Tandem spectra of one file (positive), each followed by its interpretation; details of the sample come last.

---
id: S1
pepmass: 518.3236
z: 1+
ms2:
- {peak_mz: 518.3286, abundance: 100}
- {peak_mz: 184.0713, abundance: 85, ion: "C9H12O4+•"}
- {peak_mz: 516.5005, abundance: 23}
- {peak_mz: 507.4975, abundance: 21}
- {peak_mz: 258.1114, abundance: 19, ion: "C15H16NO3+"}
- {peak_mz: 104.1050, abundance: 16}
- {peak_mz: 298.0604, abundance: 15}
- {peak_mz: 498.5009, abundance: 15}
- {peak_mz: 86.0957, abundance: 14, ion: "C5H12N+"}
- {peak_mz: 343.2235, abundance: 14, ion: "C15H36O6P+"}
- {peak_mz: 500.2703, abundance: 13}
- {peak_mz: 412.1151, abundance: 13}
- {peak_mz: 432.2332, abundance: 13}
- {peak_mz: 500.3093, abundance: 12, ion: "C26H47NO6P+ loss of H2O"}
Interpretation: LPC 18:3, C26H48NO7P, [M+H]+; lysophosphatidylcholine by its class-specific fragments. Double-bond position and branching are not determined. RT 5.6 min.

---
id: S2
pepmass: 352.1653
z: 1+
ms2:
- {peak_mz: 120.0797, abundance: 100, ion: "C8H10N+ phenylalanine immonium"}
- {peak_mz: 352.1660, abundance: 94, ion: "C20H22N3O3+ (precursor)"}
- {peak_mz: 188.0704, abundance: 58, ion: "C11H10NO2+"}
- {peak_mz: 205.0960, abundance: 48, ion: "C11H13N2O2+"}
- {peak_mz: 146.0576, abundance: 13}
- {peak_mz: 121.0833, abundance: 13}
- {peak_mz: 159.0896, abundance: 10}
- {peak_mz: 189.0699, abundance: 6}
- {peak_mz: 118.0659, abundance: 4}
- {peak_mz: 206.0999, abundance: 4}
- {peak_mz: 144.0806, abundance: 4}
- {peak_mz: 175.0862, abundance: 4, ion: "C10H11N2O+"}
- {peak_mz: 306.1605, abundance: 3}
- {peak_mz: 119.0733, abundance: 3}
Interpretation: Neutral formula C20H21N3O3 ([M+H]+); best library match H-phe-trp-oh, SMILES NC(Cc1ccccc1)C(=O)NC(Cc1c[nH]c2ccccc12)C(=O)O. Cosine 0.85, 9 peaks. RT 2.6 min.

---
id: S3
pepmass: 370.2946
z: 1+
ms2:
- {peak_mz: 370.2955, abundance: 100, ion: "C21H40NO4+ (precursor)"}
- {peak_mz: 85.0277, abundance: 19, ion: "C4H5O2+"}
- {peak_mz: 311.2214, abundance: 4, ion: "C18H31O4+ loss of C3H9N"}
- {peak_mz: 144.1016, abundance: 2, ion: "C7H14NO2+"}
- {peak_mz: 268.2625, abundance: 2, ion: "C17H34NO+"}
- {peak_mz: 86.0322, abundance: 1}
- {peak_mz: 97.0663, abundance: 1}
- {peak_mz: 269.2695, abundance: 1}
- {peak_mz: 191.1784, abundance: 1, ion: "C14H23+"}
- {peak_mz: 368.2759, abundance: 1}
- {peak_mz: 135.1153, abundance: 1, ion: "C10H15+"}
- {peak_mz: 129.0696, abundance: 1}
- {peak_mz: 312.2221, abundance: 1}
- {peak_mz: 361.2076, abundance: 1}
Interpretation: [M+H]+ of CAR 14:1, C21H39NO4 (rule-based lipid annotation). RT 6.3 min.

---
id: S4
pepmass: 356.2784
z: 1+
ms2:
- {peak_mz: 356.2799, abundance: 100, ion: "C20H38NO4+ (precursor)"}
- {peak_mz: 85.0283, abundance: 36, ion: "C4H5O2+"}
- {peak_mz: 144.1006, abundance: 6, ion: "C7H14NO2+"}
- {peak_mz: 297.2033, abundance: 5}
- {peak_mz: 257.1976, abundance: 3}
- {peak_mz: 86.0283, abundance: 3}
- {peak_mz: 193.1145, abundance: 3}
- {peak_mz: 181.0724, abundance: 3}
- {peak_mz: 247.0399, abundance: 3}
- {peak_mz: 292.2342, abundance: 3}
- {peak_mz: 202.9046, abundance: 2}
- {peak_mz: 111.1142, abundance: 2}
- {peak_mz: 233.9814, abundance: 2}
- {peak_mz: 245.0652, abundance: 2}
Interpretation: Lipid: CAR 13:1 (C20H37NO4, [M+H]+). Double-bond position and branching are not determined. RT 5.8 min.

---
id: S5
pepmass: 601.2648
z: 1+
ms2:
- {peak_mz: 299.1388, abundance: 100, ion: "C17H19N2O3+"}
- {peak_mz: 303.1330, abundance: 25, ion: "C16H19N2O4+"}
- {peak_mz: 300.1422, abundance: 20}
- {peak_mz: 285.1241, abundance: 12, ion: "C19H15N3+•"}
- {peak_mz: 271.1450, abundance: 10}
- {peak_mz: 601.2664, abundance: 9, ion: "C33H37N4O7+ (precursor)"}
- {peak_mz: 211.1223, abundance: 5, ion: "C14H15N2+"}
- {peak_mz: 284.1184, abundance: 4}
- {peak_mz: 255.1512, abundance: 4}
- {peak_mz: 304.1397, abundance: 4}
- {peak_mz: 254.1146, abundance: 3}
- {peak_mz: 243.1136, abundance: 3}
- {peak_mz: 301.1492, abundance: 3}
- {peak_mz: 545.2567, abundance: 3}
Interpretation: The ion is C33H37N4O7+. RT 5.3 min.

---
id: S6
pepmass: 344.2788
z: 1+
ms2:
- {peak_mz: 344.2799, abundance: 100, ion: "C19H38NO4+ (precursor)"}
- {peak_mz: 85.0276, abundance: 30, ion: "C4H5O2+"}
- {peak_mz: 285.2081, abundance: 2}
- {peak_mz: 149.0532, abundance: 2}
- {peak_mz: 286.1377, abundance: 1}
- {peak_mz: 286.2084, abundance: 1}
- {peak_mz: 164.1139, abundance: 1}
- {peak_mz: 108.0532, abundance: 1}
- {peak_mz: 219.1841, abundance: 1}
- {peak_mz: 268.1286, abundance: 1}
- {peak_mz: 144.0900, abundance: 1}
- {peak_mz: 254.1072, abundance: 1}
- {peak_mz: 283.1296, abundance: 1}
- {peak_mz: 129.0745, abundance: 1}
Interpretation: The ion is C19H38NO4+. RT 5.9 min.

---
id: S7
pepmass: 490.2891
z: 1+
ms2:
- {peak_mz: 431.2162, abundance: 100, ion: "C19H37NaO7P+ loss of C3H9N"}
- {peak_mz: 490.2893, abundance: 95, ion: "C22H46NNaO7P+ (precursor)"}
- {peak_mz: 104.1064, abundance: 63, ion: "C5H14NO+"}
- {peak_mz: 487.2872, abundance: 34}
- {peak_mz: 146.9834, abundance: 30, ion: "C4H4O4P+"}
- {peak_mz: 184.0721, abundance: 19}
- {peak_mz: 432.2136, abundance: 19}
- {peak_mz: 86.0949, abundance: 17}
- {peak_mz: 487.7845, abundance: 11}
- {peak_mz: 415.2234, abundance: 9}
- {peak_mz: 460.0565, abundance: 9}
- {peak_mz: 87.0992, abundance: 9}
- {peak_mz: 105.1075, abundance: 9}
- {peak_mz: 221.0038, abundance: 9}
Interpretation: Lipid LPC 14:0 (C22H46NO7P, [M+Na]+); chains and positions are not fixed. RT 6.4 min.

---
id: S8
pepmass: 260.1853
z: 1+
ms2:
- {peak_mz: 260.1849, abundance: 100, ion: "C13H26NO4+ (precursor)"}
- {peak_mz: 85.0274, abundance: 45, ion: "C4H5O2+"}
- {peak_mz: 201.1114, abundance: 14, ion: "C10H17O4+ loss of C3H9N"}
- {peak_mz: 235.9991, abundance: 3}
- {peak_mz: 144.1046, abundance: 2}
- {peak_mz: 164.9582, abundance: 2}
- {peak_mz: 219.0168, abundance: 2}
- {peak_mz: 218.9115, abundance: 2}
- {peak_mz: 233.0860, abundance: 2}
- {peak_mz: 149.0117, abundance: 2}
- {peak_mz: 191.9464, abundance: 2}
- {peak_mz: 223.0408, abundance: 2}
- {peak_mz: 186.9878, abundance: 2}
- {peak_mz: 165.0584, abundance: 2}
Interpretation: The ion is C13H26NO4+. Class: Fatty Acyls. RT 2.4 min.

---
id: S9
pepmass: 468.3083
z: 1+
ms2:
- {peak_mz: 468.3091, abundance: 100, ion: "C22H47NO7P+ (precursor)"}
- {peak_mz: 184.0726, abundance: 47, ion: "C5H15NO4P+"}
- {peak_mz: 104.1061, abundance: 21, ion: "C5H14NO+"}
- {peak_mz: 450.3004, abundance: 5}
- {peak_mz: 124.9989, abundance: 4, ion: "C2H6O4P+"}
- {peak_mz: 86.0958, abundance: 3, ion: "C5H12N+"}
- {peak_mz: 185.0752, abundance: 3}
- {peak_mz: 285.2408, abundance: 2}
- {peak_mz: 105.1097, abundance: 2}
- {peak_mz: 451.3052, abundance: 1}
- {peak_mz: 166.0615, abundance: 1}
Interpretation: [M+H]+ of LPC 14:0, C22H46NO7P (rule-based lipid annotation). RT 6.4 min.

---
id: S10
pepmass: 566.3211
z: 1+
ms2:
- {peak_mz: 184.0732, abundance: 100}
- {peak_mz: 566.3205, abundance: 27, ion: "C28H50NNaO7P+ (precursor)"}
- {peak_mz: 124.9988, abundance: 10}
- {peak_mz: 146.9808, abundance: 10, ion: "C2H5NaO4P+"}
- {peak_mz: 507.2461, abundance: 8, ion: "C25H41NaO7P+ loss of C3H9N"}
- {peak_mz: 185.0763, abundance: 7}
- {peak_mz: 86.0951, abundance: 6, ion: "C5H12N+"}
- {peak_mz: 508.2501, abundance: 4}
- {peak_mz: 104.1058, abundance: 3}
- {peak_mz: 361.2736, abundance: 2}
- {peak_mz: 563.8143, abundance: 2}
- {peak_mz: 563.3173, abundance: 2}
Interpretation: The ion is C28H50NNaO7P+. RT 6.9 min.

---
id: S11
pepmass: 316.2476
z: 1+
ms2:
- {peak_mz: 316.2486, abundance: 100, ion: "C17H34NO4+ (precursor)"}
- {peak_mz: 85.0278, abundance: 22, ion: "C4H5O2+"}
- {peak_mz: 257.1745, abundance: 9, ion: "C14H25O4+ loss of C3H9N"}
- {peak_mz: 155.1431, abundance: 3, ion: "C10H19O+"}
- {peak_mz: 144.0999, abundance: 2}
- {peak_mz: 258.1780, abundance: 1}
- {peak_mz: 156.1433, abundance: 1}
- {peak_mz: 166.1706, abundance: 1}
Interpretation: CAR 10:0, C17H33NO4, [M+H]+; acylcarnitine by its class-specific fragments. Branching and the place of the chain on the backbone are not determined. RT 4.9 min.

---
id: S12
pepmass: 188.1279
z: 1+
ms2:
- {peak_mz: 170.1168, abundance: 100, ion: "C9H16NO2+ loss of H2O"}
- {peak_mz: 125.0953, abundance: 13, ion: "C8H13O+ loss of CH5NO2"}
- {peak_mz: 142.1196, abundance: 12}
- {peak_mz: 188.1257, abundance: 10, ion: "C9H18NO3+ (precursor)"}
- {peak_mz: 171.1197, abundance: 9}
- {peak_mz: 107.0866, abundance: 7}
- {peak_mz: 153.0899, abundance: 7, ion: "C9H13O2+ loss of H2O + NH3"}
- {peak_mz: 124.1099, abundance: 7}
- {peak_mz: 97.1004, abundance: 5, ion: "C7H13+ loss of C2H5NO3"}
- {peak_mz: 152.1069, abundance: 4, ion: "C9H14NO+ loss of 2 H2O"}
- {peak_mz: 135.0800, abundance: 4, ion: "C9H11O+ loss of 2 H2O + NH3"}
- {peak_mz: 86.0589, abundance: 3}
- {peak_mz: 108.0911, abundance: 2}
- {peak_mz: 128.0268, abundance: 2}
Interpretation: C9H18NO3+; most likely C9H17NO3 as [M+H]+. No structure assigned. RT 2.2 min.
Chance of each structure for C9H17NO3 [M+H]+: 9-amino-9-oxononanoic acid, NC(=O)CCCCCCCC(=O)O (43%) | 8-amino-7-oxononanoic acid, CC(N)C(=O)CCCCCC(=O)O (7%) | 8-amino-2-methyl-8-oxooctanoic acid, CC(CCCCCC(N)=O)C(=O)O (5%) | other (45%)

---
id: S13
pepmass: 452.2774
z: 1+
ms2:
- {peak_mz: 311.2563, abundance: 100, ion: "C19H35O3+"}
- {peak_mz: 452.2779, abundance: 54, ion: "C21H43NO7P+ (precursor)"}
- {peak_mz: 312.2600, abundance: 21}
- {peak_mz: 435.2750, abundance: 14}
- {peak_mz: 184.0710, abundance: 13}
- {peak_mz: 434.2631, abundance: 12, ion: "C21H41NO6P+ loss of H2O"}
- {peak_mz: 313.2600, abundance: 10}
- {peak_mz: 135.1179, abundance: 10}
- {peak_mz: 441.7729, abundance: 8}
- {peak_mz: 391.2274, abundance: 8}
- {peak_mz: 255.0920, abundance: 8}
- {peak_mz: 375.1692, abundance: 7}
- {peak_mz: 436.2884, abundance: 7}
- {peak_mz: 450.2359, abundance: 7}
Interpretation: Formula only (level 4): ion C21H43NO7P+; adduct uncertain. RT 6.6 min.

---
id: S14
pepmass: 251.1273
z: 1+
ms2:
- {peak_mz: 209.1168, abundance: 100, ion: "C12H17O3+ loss of C2H2O"}
- {peak_mz: 210.1193, abundance: 15}
- {peak_mz: 153.0549, abundance: 10}
- {peak_mz: 251.1301, abundance: 6}
- {peak_mz: 135.0441, abundance: 4, ion: "C8H7O2+"}
- {peak_mz: 139.0401, abundance: 4}
Interpretation: The ion is C14H19O4+. RT 5.7 min.
Chance of each structure: CCCCCc1oc(CCC(=O)O)c(C(=O)O)c1C as [M+H-H2O]+ (12%) | (7-methoxy-2,2-dimethyl-3,4-dihydrochromen-6-yl) acetate, COc1cc2c(cc1OC(C)=O)CCC(C)(C)O2 as [M+H]+ (10%) | other (78%)

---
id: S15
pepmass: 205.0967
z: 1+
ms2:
- {peak_mz: 188.0703, abundance: 100, ion: "C11H10NO2+ loss of NH3"}
- {peak_mz: 146.0593, abundance: 31, ion: "C9H8NO+ loss of C2H5NO"}
- {peak_mz: 205.0965, abundance: 19, ion: "C11H13N2O2+ (precursor)"}
- {peak_mz: 189.0740, abundance: 14}
- {peak_mz: 118.0646, abundance: 11, ion: "C8H8N+ loss of C3H5NO2"}
- {peak_mz: 144.0798, abundance: 10, ion: "C10H10N+ loss of CH3NO2"}
- {peak_mz: 159.0897, abundance: 6}
- {peak_mz: 170.0606, abundance: 6}
- {peak_mz: 132.0801, abundance: 5, ion: "C9H10N+ loss of C2H3NO2"}
- {peak_mz: 143.0713, abundance: 4}
- {peak_mz: 147.0630, abundance: 4}
- {peak_mz: 115.0540, abundance: 4, ion: "C9H7+ loss of C2H6N2O2"}
- {peak_mz: 117.0654, abundance: 2, ion: "C4H9N2O2+ loss of C7H4"}
Interpretation: C11H12N2O2, seen as [M+H]+. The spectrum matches Tryptophan, NC(Cc1c[nH]c2ccccc12)C(=O)O (MSI level 2). Could also be O=C(O)CNCc1c[nH]c2ccccc12. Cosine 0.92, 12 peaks. RT 1.4 min.

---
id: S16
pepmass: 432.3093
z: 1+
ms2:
- {peak_mz: 414.2987, abundance: 100, ion: "C26H40NO3+ loss of H2O"}
- {peak_mz: 415.3037, abundance: 26}
- {peak_mz: 432.3115, abundance: 22, ion: "C26H42NO4+ (precursor)"}
- {peak_mz: 339.2623, abundance: 11}
- {peak_mz: 321.2607, abundance: 9}
- {peak_mz: 215.1778, abundance: 6, ion: "C16H23+"}
- {peak_mz: 201.1636, abundance: 5, ion: "C15H21+"}
- {peak_mz: 187.1462, abundance: 5}
- {peak_mz: 158.0803, abundance: 5, ion: "C7H12NO3+"}
- {peak_mz: 123.1107, abundance: 4}
- {peak_mz: 157.1008, abundance: 4, ion: "C12H13+"}
- {peak_mz: 318.2018, abundance: 4}
- {peak_mz: 159.1126, abundance: 4}
- {peak_mz: 212.1355, abundance: 4}
Interpretation: The ion is C26H42NO4+. RT 5.1 min.

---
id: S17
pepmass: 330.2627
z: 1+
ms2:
- {peak_mz: 330.2636, abundance: 100, ion: "C18H36NO4+ (precursor)"}
- {peak_mz: 85.0271, abundance: 37, ion: "C4H5O2+"}
- {peak_mz: 287.0658, abundance: 7}
- {peak_mz: 271.1881, abundance: 6, ion: "C15H27O4+ loss of C3H9N"}
- {peak_mz: 144.1007, abundance: 5, ion: "C7H14NO2+"}
- {peak_mz: 259.9976, abundance: 5}
- {peak_mz: 85.0076, abundance: 5}
- {peak_mz: 168.0671, abundance: 5}
- {peak_mz: 109.0688, abundance: 5}
- {peak_mz: 269.0781, abundance: 5}
- {peak_mz: 311.2946, abundance: 5}
- {peak_mz: 106.9800, abundance: 4}
- {peak_mz: 169.1610, abundance: 4}
- {peak_mz: 275.1981, abundance: 4}
Interpretation: Lipid: CAR 11:0 (C18H35NO4, [M+H]+). RT 5.2 min.

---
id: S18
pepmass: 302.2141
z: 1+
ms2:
- {peak_mz: 285.1882, abundance: 100, ion: "C16H29O2S+ loss of NH3"}
- {peak_mz: 165.1644, abundance: 71}
- {peak_mz: 189.1639, abundance: 53, ion: "C14H21+"}
- {peak_mz: 95.0853, abundance: 41, ion: "C7H11+"}
- {peak_mz: 302.2149, abundance: 40, ion: "C16H32NO2S+ (precursor)"}
- {peak_mz: 109.1010, abundance: 38, ion: "C8H13+"}
- {peak_mz: 207.1724, abundance: 36, ion: "C14H23O+ loss of C2H9NOS"}
- {peak_mz: 81.0695, abundance: 19, ion: "C6H9+"}
- {peak_mz: 286.1901, abundance: 18}
- {peak_mz: 83.0855, abundance: 13, ion: "C6H11+"}
- {peak_mz: 133.1000, abundance: 13, ion: "C10H13+"}
- {peak_mz: 163.1469, abundance: 12, ion: "C12H19+"}
- {peak_mz: 225.1875, abundance: 12}
- {peak_mz: 123.1157, abundance: 11, ion: "C9H15+"}
Interpretation: The ion is C16H32NO2S+. RT 5.6 min.

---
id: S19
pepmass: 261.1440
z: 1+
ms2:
- {peak_mz: 261.1454, abundance: 100, ion: "C11H21N2O5+ (precursor)"}
- {peak_mz: 132.1017, abundance: 79, ion: "C6H14NO2+"}
- {peak_mz: 86.0953, abundance: 34, ion: "C5H12N+"}
- {peak_mz: 84.0439, abundance: 15, ion: "C4H6NO+"}
- {peak_mz: 244.1142, abundance: 13}
- {peak_mz: 198.1121, abundance: 10, ion: "C10H16NO3+ loss of CH5NO2"}
- {peak_mz: 130.0471, abundance: 9}
- {peak_mz: 243.1331, abundance: 3, ion: "C11H19N2O4+ loss of H2O"}
- {peak_mz: 133.1044, abundance: 3}
- {peak_mz: 86.0586, abundance: 2}
- {peak_mz: 194.0310, abundance: 2}
- {peak_mz: 233.0739, abundance: 2}
- {peak_mz: 245.1223, abundance: 2}
Interpretation: gamma-Glutamylleucine, C11H20N2O5, [M+H]+, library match (level 2). SMILES N(=C(O)CCC(N)C(=O)O)C(CC(C)C)C(=O)O A positional isomer or stereoisomer could give the same spectrum. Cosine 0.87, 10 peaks. RT 1.6 min.

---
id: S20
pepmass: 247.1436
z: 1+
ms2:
- {peak_mz: 188.0701, abundance: 100, ion: "C11H10NO2+ loss of C3H9N"}
- {peak_mz: 247.1442, abundance: 36, ion: "C14H19N2O2+ (precursor)"}
- {peak_mz: 146.0594, abundance: 32, ion: "C9H8NO+"}
- {peak_mz: 189.0735, abundance: 14}
- {peak_mz: 118.0640, abundance: 9, ion: "C8H8N+"}
- {peak_mz: 144.0796, abundance: 8, ion: "C10H10N+"}
- {peak_mz: 85.0273, abundance: 7, ion: "C4H5O2+"}
- {peak_mz: 170.0570, abundance: 5}
- {peak_mz: 147.0627, abundance: 3}
- {peak_mz: 187.0966, abundance: 2}
- {peak_mz: 142.0648, abundance: 2}
Interpretation: The ion is C14H19N2O2+. Class: Carboxylic acids and derivatives. RT 1.7 min.

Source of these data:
Organism or sample type: Homo sapiens
MS platform: maXis 4G
Study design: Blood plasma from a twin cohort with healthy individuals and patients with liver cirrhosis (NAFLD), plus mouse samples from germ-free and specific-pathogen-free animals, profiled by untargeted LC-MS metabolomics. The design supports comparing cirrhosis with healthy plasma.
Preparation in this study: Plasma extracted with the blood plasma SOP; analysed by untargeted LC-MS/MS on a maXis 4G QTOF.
Clinical group: liver cirrhosis
Material: blood plasma
Project: Nobel twin study blood plasma
